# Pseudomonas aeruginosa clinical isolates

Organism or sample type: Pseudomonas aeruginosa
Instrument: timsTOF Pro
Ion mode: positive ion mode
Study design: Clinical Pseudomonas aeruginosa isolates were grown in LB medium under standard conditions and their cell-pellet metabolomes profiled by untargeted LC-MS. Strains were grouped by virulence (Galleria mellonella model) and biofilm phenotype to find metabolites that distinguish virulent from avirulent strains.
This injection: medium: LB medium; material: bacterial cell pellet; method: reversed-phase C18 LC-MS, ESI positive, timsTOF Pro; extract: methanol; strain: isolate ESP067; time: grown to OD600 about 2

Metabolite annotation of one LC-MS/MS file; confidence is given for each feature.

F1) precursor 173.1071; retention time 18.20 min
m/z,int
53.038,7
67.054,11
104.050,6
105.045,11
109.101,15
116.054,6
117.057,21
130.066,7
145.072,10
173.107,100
Ion formula C11H13N2+; adduct and structure open.
Fragment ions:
53.038 C4H5+
67.054 C5H7+
104.050 C7H6N+ loss of C4H7N
105.045 C6H5N2+ loss of C5H8
117.057 C8H7N+•
130.066 C9H8N+ loss of C2H5N
173.107 C11H13N2+ precursor

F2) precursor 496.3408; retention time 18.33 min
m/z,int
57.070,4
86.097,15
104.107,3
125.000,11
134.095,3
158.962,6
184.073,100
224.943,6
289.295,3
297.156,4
Fragments are those of a lysophosphatidylcholine. Mass fits LPC 16:0, C24H50NO7P, as [M+H]+.
Fragment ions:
86.097 C5H12N+
125.000 C2H6O4P+
184.073 C5H15NO4P+

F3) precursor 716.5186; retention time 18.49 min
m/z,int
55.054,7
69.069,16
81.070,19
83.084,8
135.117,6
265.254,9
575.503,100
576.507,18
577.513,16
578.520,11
Lipid: PE 34:2 (C39H74NO8P, [M+H]+).
Fragment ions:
55.054 C4H7+
69.069 C5H9+
81.070 C6H9+
135.117 C10H15+
575.503 C37H67O4+

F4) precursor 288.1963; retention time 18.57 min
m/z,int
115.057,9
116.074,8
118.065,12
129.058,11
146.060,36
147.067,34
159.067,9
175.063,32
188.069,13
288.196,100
Ion formula C18H26NO2+; adduct and structure open.
Fragment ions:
118.065 C8H8N+
129.058 C9H7N+•
146.060 C9H8NO+
147.067 C9H9NO+•
159.067 C10H9NO+•
175.063 C10H9NO2+•
288.196 C18H26NO2+ precursor

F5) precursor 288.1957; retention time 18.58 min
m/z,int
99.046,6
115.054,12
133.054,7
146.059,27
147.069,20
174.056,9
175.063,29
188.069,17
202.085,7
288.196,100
Ion formula C18H26NO2+; adduct and structure open.
Fragment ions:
115.054 C9H7+
146.059 C9H8NO+
147.069 C9H9NO+•
175.063 C10H9NO2+•
288.196 C18H26NO2+ precursor

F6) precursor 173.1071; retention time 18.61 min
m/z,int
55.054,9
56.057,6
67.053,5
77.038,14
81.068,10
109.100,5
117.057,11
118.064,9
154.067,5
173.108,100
Ion formula C11H13N2+; adduct and structure open.
Fragment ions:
55.054 C4H7+
77.038 C6H5+ loss of C5H8N2
117.057 C8H7N+•
118.064 C8H8N+ loss of C3H5N
173.108 C11H13N2+ precursor

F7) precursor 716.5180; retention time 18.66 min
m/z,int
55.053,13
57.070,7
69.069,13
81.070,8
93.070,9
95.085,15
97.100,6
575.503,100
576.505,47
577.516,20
Ion formula C39H75NO8P+; adduct and structure open. Class: Glycerophospholipids.
Fragment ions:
55.053 C4H7+
57.070 C4H9+
69.069 C5H9+
81.070 C6H9+
93.070 C7H9+
95.085 C7H11+
97.100 C7H13+
575.503 C37H67O4+

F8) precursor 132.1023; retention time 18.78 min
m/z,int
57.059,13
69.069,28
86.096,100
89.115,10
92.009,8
C6H14NO2+; most likely C6H13NO2 as [M+H]+. No structure assigned.
Fragment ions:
69.069 C5H9+ loss of CH5NO2
86.096 C5H12N+ loss of CH2O2
Ranked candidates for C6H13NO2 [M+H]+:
Isoleucine, CCC(C)C(N)C(=O)O, p=48%
Leucine, CC(C)CC(N)C(=O)O, p=14%
Norleucine, CCCCC(N)C(=O)O, p=5%
not listed, p=33%

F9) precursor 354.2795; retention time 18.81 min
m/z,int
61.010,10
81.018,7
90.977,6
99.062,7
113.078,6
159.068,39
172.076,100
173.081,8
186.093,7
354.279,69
C24H36NO+; most likely C24H35NO as [M+H]+. No structure assigned.
Fragment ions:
159.068 C10H9NO+•
172.076 C11H10NO+
354.279 C24H36NO+ precursor
Ranked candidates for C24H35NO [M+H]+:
CCCCCCCCC=CCCCCCc1cc(=O)c2ccccc2[nH]1 (in silico), p=14%
not listed, p=86%

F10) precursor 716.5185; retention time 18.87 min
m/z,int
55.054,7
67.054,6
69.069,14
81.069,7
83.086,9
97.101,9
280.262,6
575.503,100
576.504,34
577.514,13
Ion formula C39H75NO8P+; adduct and structure open.
Fragment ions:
55.054 C4H7+
67.054 C5H7+
81.069 C6H9+
83.086 C6H11+
97.101 C7H13+
575.503 C37H67O4+

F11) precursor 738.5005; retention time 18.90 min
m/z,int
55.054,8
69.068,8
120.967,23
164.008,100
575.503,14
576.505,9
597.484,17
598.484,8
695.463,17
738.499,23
C39H74NNaO8P+ fits the precursor and fragments; [M+Na]+ of C39H74NO8P. Structure not assigned.
Fragment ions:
55.054 C4H7+
164.008 C2H8NNaO4P+
597.484 C37H66NaO4+
598.484 C38H64NO4+
695.463 C37H69NaO8P+ loss of C2H5N
738.499 C39H74NNaO8P+ precursor

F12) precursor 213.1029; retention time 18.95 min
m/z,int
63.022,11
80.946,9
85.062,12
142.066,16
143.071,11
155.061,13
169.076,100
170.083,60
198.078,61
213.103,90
Formula C13H12N2O, ion [M+H]+. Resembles Harmine (COc1ccc2c(c1)[nH]c1c(C)nccc12) but not peak for peak; possibly an isomer.
Fragment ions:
142.066 C10H8N+ loss of C3H5NO
155.061 C10H7N2+ loss of C3H6O
169.076 C11H9N2+ loss of C2H4O
170.083 C11H10N2+•
198.078 C12H10N2O+•
213.103 C13H13N2O+ precursor

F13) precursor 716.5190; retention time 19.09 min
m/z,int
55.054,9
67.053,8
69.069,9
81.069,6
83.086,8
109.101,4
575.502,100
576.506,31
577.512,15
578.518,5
Fragments are those of a phosphatidylethanolamine. Mass fits PE 34:2, C39H74NO8P, as [M+H]+.
Fragment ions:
55.054 C4H7+
67.053 C5H7+
69.069 C5H9+
81.069 C6H9+
83.086 C6H11+
109.101 C8H13+
575.502 C37H67O4+

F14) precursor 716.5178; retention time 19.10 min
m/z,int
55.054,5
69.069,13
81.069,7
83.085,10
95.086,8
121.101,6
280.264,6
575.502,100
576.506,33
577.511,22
Ion formula C39H75NO8P+; adduct and structure open. Class: Glycerophospholipids.
Fragment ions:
55.054 C4H7+
69.069 C5H9+
81.069 C6H9+
83.085 C6H11+
95.086 C7H11+
121.101 C9H13+
280.264 C18H34NO+
575.502 C37H67O4+

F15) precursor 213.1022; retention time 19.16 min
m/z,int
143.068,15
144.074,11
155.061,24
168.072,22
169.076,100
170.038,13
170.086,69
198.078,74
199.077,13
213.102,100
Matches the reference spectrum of Harmine. Formula C13H12N2O, ion [M+H]+, structure COc1ccc2c(c1)[nH]c1c(C)nccc12.
Fragment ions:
155.061 C10H7N2+ loss of C3H6O
169.076 C11H9N2+ loss of C2H4O
198.078 C12H10N2O+•
213.102 C13H13N2O+ precursor

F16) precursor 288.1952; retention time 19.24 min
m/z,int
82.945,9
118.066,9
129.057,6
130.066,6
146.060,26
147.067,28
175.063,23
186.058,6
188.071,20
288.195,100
Ion formula C18H26NO2+; adduct and structure open.
Fragment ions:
118.066 C8H8N+
129.057 C9H7N+•
146.060 C9H8NO+
147.067 C9H9NO+•
175.063 C10H9NO2+•
188.071 C11H10NO2+
288.195 C18H26NO2+ precursor

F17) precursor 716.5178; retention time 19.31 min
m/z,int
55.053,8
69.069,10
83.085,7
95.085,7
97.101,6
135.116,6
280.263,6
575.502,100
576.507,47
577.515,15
Ion formula C39H75NO8P+; adduct and structure open.
Fragment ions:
55.053 C4H7+
69.069 C5H9+
83.085 C6H11+
95.085 C7H11+
97.101 C7H13+
135.116 C10H15+
280.263 C18H34NO+
575.502 C37H67O4+

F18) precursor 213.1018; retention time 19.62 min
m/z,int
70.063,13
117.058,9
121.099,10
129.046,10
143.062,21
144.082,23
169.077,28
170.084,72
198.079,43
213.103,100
C13H13N2O+; most likely C13H12N2O as [M+H]+. No structure assigned.
Fragment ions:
117.058 C8H7N+•
129.046 C8H5N2+ loss of C5H8O
169.077 C11H9N2+ loss of C2H4O
170.084 C11H10N2+•
198.079 C12H10N2O+•
213.103 C13H13N2O+ precursor
Ranked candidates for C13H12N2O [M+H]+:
Harmine, COc1ccc2c(c1)[nH]c1c(C)nccc12, p=43%
6-Methoxyharman, COc1ccc2[nH]c3c(C)nccc3c2c1, p=14%
not listed, p=43%

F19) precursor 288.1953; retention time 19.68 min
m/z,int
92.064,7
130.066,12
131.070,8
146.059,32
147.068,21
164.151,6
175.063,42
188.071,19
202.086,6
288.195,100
Ion formula C18H26NO2+; adduct and structure open.
Fragment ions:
130.066 C9H8N+
146.059 C9H8NO+
147.068 C9H9NO+•
175.063 C10H9NO2+•
188.071 C11H10NO2+
202.086 C12H12NO2+ loss of C6H14
288.195 C18H26NO2+ precursor

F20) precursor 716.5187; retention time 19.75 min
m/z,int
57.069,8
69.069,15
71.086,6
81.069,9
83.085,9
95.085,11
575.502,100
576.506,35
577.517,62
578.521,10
Lipid: PE 34:2 (C39H74NO8P, [M+H]+).
Fragment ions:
57.069 C4H9+
69.069 C5H9+
71.086 C5H11+
81.069 C6H9+
83.085 C6H11+
95.085 C7H11+
575.502 C37H67O4+

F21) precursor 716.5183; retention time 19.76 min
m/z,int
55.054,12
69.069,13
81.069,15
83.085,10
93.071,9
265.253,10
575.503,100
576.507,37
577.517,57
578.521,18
Ion formula C39H75NO8P+; adduct and structure open.
Fragment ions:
55.054 C4H7+
69.069 C5H9+
81.069 C6H9+
83.085 C6H11+
93.071 C7H9+
265.253 C18H33O+
575.503 C37H67O4+
577.517 C37H69O4+

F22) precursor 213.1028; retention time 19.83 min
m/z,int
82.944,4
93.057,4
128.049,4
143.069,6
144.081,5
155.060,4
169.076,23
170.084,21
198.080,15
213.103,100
Tentative: Harmine (C13H12N2O, [M+H]+), c1cc2c([nH]c3cc(OC)ccc32)c(C)n1, or a close isomer.
Fragment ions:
93.057 C6H7N+•
128.049 C9H6N+ loss of C4H7NO
144.081 C10H10N+ loss of C3H3NO
155.060 C10H7N2+ loss of C3H6O
169.076 C11H9N2+ loss of C2H4O
170.084 C11H10N2+•
198.080 C12H10N2O+•
213.103 C13H13N2O+ precursor

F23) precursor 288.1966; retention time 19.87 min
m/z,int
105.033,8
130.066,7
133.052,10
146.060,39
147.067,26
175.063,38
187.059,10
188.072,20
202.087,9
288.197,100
Ion formula C18H26NO2+; adduct and structure open.
Fragment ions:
105.033 C7H5O+
130.066 C9H8N+
133.052 C8H7NO+•
146.060 C9H8NO+
147.067 C9H9NO+•
175.063 C10H9NO2+•
188.072 C11H10NO2+
202.087 C12H12NO2+ loss of C6H14
288.197 C18H26NO2+ precursor

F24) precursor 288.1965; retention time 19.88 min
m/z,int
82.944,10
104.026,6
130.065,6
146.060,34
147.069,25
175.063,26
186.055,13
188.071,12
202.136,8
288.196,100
Ion formula C18H26NO2+; adduct and structure open.
Fragment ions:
104.026 C7H4O+•
130.065 C9H8N+
146.060 C9H8NO+
147.069 C9H9NO+•
175.063 C10H9NO2+•
188.071 C11H10NO2+
202.136 C14H18O+•
288.196 C18H26NO2+ precursor

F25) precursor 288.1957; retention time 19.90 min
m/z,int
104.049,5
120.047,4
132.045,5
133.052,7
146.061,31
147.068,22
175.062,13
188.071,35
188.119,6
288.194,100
Ion formula C18H26NO2+; adduct and structure open.
Fragment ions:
104.049 C7H6N+
132.045 C8H6NO+
133.052 C8H7NO+•
146.061 C9H8NO+
147.068 C9H9NO+•
188.071 C11H10NO2+
288.194 C18H26NO2+ precursor

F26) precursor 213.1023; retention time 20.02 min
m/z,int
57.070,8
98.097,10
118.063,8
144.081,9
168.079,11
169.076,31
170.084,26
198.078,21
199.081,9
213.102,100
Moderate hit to Harmine, COc1ccc2c(c1)[nH]c1c(C)nccc12; C13H12N2O as [M+H]+. The formula is firmer than the structure.
Fragment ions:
144.081 C10H10N+ loss of C3H3NO
169.076 C11H9N2+ loss of C2H4O
170.084 C11H10N2+•
198.078 C12H10N2O+•
213.102 C13H13N2O+ precursor

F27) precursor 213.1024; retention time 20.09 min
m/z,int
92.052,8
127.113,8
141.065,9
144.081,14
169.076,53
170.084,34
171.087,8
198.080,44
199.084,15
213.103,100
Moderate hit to Harmine, COc1ccc2c(c1)[nH]c1c(C)nccc12; C13H12N2O as [M+H]+. The formula is firmer than the structure.
Fragment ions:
144.081 C10H10N+ loss of C3H3NO
169.076 C11H9N2+ loss of C2H4O
170.084 C11H10N2+•
198.080 C12H10N2O+•
213.103 C13H13N2O+ precursor

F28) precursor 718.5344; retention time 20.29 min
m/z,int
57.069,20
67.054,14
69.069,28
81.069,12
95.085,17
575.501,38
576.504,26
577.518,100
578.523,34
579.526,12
Fragments are those of a phosphatidylethanolamine. Mass fits PE 34:1, C39H76NO8P, as [M+H]+. Only the total of carbons and double bonds is known.
Fragment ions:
57.069 C4H9+
67.054 C5H7+
69.069 C5H9+
81.069 C6H9+
95.085 C7H11+
575.501 C37H67O4+
577.518 C37H69O4+

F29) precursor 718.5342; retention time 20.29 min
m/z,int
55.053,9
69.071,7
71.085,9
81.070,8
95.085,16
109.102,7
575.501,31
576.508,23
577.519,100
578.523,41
Fragments are those of a phosphatidylethanolamine. Mass fits PE 34:1, C39H76NO8P, as [M+H]+.
Fragment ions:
55.053 C4H7+
71.085 C5H11+
81.070 C6H9+
95.085 C7H11+
575.501 C37H67O4+
577.519 C37H69O4+

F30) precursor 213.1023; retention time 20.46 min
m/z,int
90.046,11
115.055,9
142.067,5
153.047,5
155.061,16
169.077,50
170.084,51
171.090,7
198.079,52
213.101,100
Level 2: Harmine | C13H12N2O | [M+H]+ | COc1ccc2c(c1)[nH]c1c(C)nccc12.
Fragment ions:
115.055 C9H7+ loss of C4H6N2O
155.061 C10H7N2+ loss of C3H6O
169.077 C11H9N2+ loss of C2H4O
170.084 C11H10N2+•
198.079 C12H10N2O+•
213.101 C13H13N2O+ precursor
